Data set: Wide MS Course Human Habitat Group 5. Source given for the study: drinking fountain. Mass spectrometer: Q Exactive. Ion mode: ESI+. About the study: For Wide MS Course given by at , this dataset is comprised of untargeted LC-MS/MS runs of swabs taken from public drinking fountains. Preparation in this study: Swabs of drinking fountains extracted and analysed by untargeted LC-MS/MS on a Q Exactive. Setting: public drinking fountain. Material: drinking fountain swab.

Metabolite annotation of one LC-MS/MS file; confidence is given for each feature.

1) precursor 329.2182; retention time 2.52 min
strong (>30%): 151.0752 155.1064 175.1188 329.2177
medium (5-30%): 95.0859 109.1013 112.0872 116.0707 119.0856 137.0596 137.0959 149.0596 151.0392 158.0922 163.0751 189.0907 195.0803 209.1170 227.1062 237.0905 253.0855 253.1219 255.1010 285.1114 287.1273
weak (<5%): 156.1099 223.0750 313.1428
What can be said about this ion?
Main product ions: 189.0907 C12H13O2+, 175.1188 C6H15N4O2+, 158.0922 C6H12N3O2+, 155.1064 C9H15O2+, 151.0752 C9H11O2+, 137.0596 C8H9O2+. Level 4: C15H28N4O4 | [M+H]+.

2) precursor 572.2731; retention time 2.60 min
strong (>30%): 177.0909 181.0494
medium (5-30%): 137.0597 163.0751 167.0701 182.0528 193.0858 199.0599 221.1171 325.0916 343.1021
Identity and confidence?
Not annotated.

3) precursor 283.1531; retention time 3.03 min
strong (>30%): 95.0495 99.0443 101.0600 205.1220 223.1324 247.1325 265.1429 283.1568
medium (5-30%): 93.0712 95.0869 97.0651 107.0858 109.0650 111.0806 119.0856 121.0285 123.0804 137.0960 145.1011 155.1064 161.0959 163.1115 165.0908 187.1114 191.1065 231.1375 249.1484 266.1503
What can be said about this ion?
Unassigned.

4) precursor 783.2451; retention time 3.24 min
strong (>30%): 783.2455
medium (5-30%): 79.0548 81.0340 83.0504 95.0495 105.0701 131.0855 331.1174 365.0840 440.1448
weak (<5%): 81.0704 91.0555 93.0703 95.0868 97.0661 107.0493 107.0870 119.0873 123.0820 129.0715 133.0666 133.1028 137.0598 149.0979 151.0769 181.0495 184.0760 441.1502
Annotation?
Assigned ions: 365.0840 C15H18NaO9+, 81.0340 C5H5O+. C37H44NaO17+; most likely C37H44O17 as [M+Na]+. No structure assigned.
Ranked candidates for C37H44O17 [M+Na]+: COc1cc(C(=O)OCC2OC(Oc3c(OC)cc(C4OCC5C(c6cc(OC)c(O)c(OC)c6)OCC45)cc3OC)C(O)C(O)C2O)cc(OC)c1O (in silico), p=18% | none of these, p=82%

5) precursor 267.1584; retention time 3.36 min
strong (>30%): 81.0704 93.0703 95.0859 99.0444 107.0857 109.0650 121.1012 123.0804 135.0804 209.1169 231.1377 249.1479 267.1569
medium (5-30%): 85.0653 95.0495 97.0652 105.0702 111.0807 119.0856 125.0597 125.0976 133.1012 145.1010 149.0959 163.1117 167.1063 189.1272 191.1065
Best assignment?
Unknown.

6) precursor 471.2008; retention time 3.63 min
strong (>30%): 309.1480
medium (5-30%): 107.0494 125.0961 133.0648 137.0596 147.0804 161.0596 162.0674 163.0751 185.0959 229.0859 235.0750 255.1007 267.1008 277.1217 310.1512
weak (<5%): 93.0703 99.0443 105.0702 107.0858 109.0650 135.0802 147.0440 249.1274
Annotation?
Fragments: 309.1480 C20H21O3+, 235.0750 C16H11O2+, 161.0596 C10H9O2+, 137.0596 C8H9O2+, 133.0648 C9H9O+, 107.0494 C7H7O+. Tentative composition C26H31O8+.

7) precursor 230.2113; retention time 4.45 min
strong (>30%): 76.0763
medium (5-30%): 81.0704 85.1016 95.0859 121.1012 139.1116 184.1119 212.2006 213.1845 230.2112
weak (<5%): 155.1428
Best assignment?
Assigned ions: 212.2006 C13H26NO+, 95.0859 C7H11+, 81.0704 C6H9+, 76.0763 C3H10NO+. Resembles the [M+H]+ spectrum of Lauric isopropanolamide (CCCCCCCCCCCC(=O)NCC(C)O, m/z 258.2428); the precursor differs by -C2H4. That gives C13H27NO2 ([M+H]+). Suggests C2H4 fewer (chain two carbons shorter). The scaffold is a hypothesis.

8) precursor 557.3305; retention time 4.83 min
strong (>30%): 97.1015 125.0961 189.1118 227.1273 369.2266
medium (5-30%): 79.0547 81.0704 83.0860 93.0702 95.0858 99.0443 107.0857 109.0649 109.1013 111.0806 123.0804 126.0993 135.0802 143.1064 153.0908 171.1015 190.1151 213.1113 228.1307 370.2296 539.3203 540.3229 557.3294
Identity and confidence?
The ion is C29H49O10+. This ion alone may not settle the call.

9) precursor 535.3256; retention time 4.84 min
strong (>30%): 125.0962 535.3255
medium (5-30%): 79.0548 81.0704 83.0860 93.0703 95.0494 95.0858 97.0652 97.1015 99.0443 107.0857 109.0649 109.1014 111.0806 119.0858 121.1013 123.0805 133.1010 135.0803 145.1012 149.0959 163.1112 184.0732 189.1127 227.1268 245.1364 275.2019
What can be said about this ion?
Main product ions: 227.1268 C12H19O4+, 107.0857 C8H11+, 97.1015 C7H13+, 95.0858 C7H11+. Level 4: C30H47O8+.

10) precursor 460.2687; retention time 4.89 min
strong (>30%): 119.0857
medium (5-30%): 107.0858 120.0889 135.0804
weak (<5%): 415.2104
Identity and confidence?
Peaks explained: 415.2104 C24H31O6+, 119.0857 C9H11+, 107.0858 C8H11+. Best formula C26H34O6 as [M+NH4]+; not identified further.

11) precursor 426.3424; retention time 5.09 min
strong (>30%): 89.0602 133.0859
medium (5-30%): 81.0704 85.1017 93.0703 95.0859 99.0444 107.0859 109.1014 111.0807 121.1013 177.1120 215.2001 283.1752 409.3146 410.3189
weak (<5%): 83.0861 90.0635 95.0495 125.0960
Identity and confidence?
Peaks explained: 409.3146 C21H45O7+, 133.0859 C6H13O3+, 89.0602 C4H9O2+, 85.1017 C6H13+. C21H48NO7+; most likely C21H44O7 as [M+NH4]+. No structure assigned. Class: Organooxygen compounds.
Ranked candidates for C21H44O7 [M+NH4]+: CCCCCCCCCOCCOCCOCCOCCOCCOCCO, p=49% | none of these, p=51%

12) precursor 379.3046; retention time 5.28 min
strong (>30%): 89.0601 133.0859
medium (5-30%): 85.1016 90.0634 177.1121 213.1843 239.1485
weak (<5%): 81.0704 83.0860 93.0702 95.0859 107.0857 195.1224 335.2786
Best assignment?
Fragment formulas: 239.1485 C10H23O6+, 133.0859 C6H13O3+, 89.0601 C4H9O2+, 85.1016 C6H13+. The ion is C20H43O6+. Class: Organooxygen compounds.

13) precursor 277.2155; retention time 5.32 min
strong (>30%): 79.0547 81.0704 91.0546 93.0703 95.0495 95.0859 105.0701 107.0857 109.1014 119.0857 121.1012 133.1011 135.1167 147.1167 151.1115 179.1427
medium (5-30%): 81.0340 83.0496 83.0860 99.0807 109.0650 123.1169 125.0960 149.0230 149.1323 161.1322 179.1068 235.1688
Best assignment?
Level 3: C18H28O2 | [M+H]+ | FA 18:4 or isomer.

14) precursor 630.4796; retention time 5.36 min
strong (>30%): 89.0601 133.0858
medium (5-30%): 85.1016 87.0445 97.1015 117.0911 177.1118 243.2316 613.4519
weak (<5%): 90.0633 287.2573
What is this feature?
Fragments: 243.2316 C15H31O2+, 177.1118 C8H17O4+, 133.0858 C6H13O3+, 117.0911 C6H13O2+, 89.0601 C4H9O2+, 85.1016 C6H13+. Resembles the [M+NH4]+ spectrum of Polidocanol (CCCCCCCCCCCCOCCOCCOCCOCCOCCOCCOCCOCCOCCO, m/z 600.4681); the precursor differs by +CH2O. Ion C31H68NO11+, neutral C31H64O11. The link is tentative.

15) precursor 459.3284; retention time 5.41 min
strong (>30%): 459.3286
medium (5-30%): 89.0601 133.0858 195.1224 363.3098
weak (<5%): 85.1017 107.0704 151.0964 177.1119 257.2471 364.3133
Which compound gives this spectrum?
C23H48NaO7+; most likely C23H48O7 as [M+Na]+. No structure assigned. Class: Organooxygen compounds. This ion alone may not settle the call.

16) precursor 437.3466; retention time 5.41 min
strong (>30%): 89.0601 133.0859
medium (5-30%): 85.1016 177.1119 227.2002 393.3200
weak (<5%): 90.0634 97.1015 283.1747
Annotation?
Assigned ions: 133.0859 C6H13O3+, 89.0601 C4H9O2+. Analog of Laureth-5 (CCCCCCCCCCCCOCCOCCOCCOCCOCCO); mass difference +30.0106, +CH2O. Ion C23H49O7+, neutral C23H48O7. The link is tentative.

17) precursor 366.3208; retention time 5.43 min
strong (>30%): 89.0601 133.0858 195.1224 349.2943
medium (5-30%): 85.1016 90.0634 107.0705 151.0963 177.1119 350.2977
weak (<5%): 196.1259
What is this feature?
Fragment formulas: 349.2943 C19H41O5+, 195.1224 C8H19O5+, 151.0963 C6H15O4+, 85.1016 C6H13+. C19H44NO5+; most likely C19H40O5 as [M+NH4]+. No structure assigned.
Ranked candidates for C19H40O5 [M+NH4]+: 2-[2-[2-(2-undecoxyethoxy)ethoxy]ethoxy]ethanol, CCCCCCCCCCCOCCOCCOCCOCCO, p=49% | none of these, p=51%

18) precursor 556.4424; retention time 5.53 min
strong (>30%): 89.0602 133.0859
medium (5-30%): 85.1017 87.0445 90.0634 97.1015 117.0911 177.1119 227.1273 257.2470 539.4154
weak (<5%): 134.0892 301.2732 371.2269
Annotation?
Fragments: 177.1119 C8H17O4+, 133.0859 C6H13O3+, 89.0602 C4H9O2+. The ion is C28H62NO9+. Class: Organooxygen compounds.

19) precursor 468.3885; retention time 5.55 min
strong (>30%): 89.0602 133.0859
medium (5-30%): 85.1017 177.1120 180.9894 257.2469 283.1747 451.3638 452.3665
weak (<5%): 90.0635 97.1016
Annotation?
C24H54NO7+; most likely C24H50O7 as [M+NH4]+. No structure assigned.
Ranked candidates for C24H50O7 [M+NH4]+: Hexaethylene glycol monododecyl ether, CCCCCCCCCCCCOCCOCCOCCOCCOCCOCCO, p=44% | none of these, p=56%

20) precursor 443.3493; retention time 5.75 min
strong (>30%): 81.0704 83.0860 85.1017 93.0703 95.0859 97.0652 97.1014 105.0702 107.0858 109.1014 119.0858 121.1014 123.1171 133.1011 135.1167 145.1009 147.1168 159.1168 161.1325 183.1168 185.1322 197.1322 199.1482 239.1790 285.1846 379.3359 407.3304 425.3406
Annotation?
Peaks explained: 95.0859 C7H11+, 81.0704 C6H9+. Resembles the [M+H-H2O]+ spectrum of cholestan-6-oxo-3,5-diol (LMST01010126) (CC(C)CCCC(C)C1CCC2C3CC(=O)C4(O)CC(O)CCC4(C)C3CCC12C, m/z 401.3414); the precursor differs by +C2H2O. That gives C29H47O3+. The scaffold is a hypothesis.
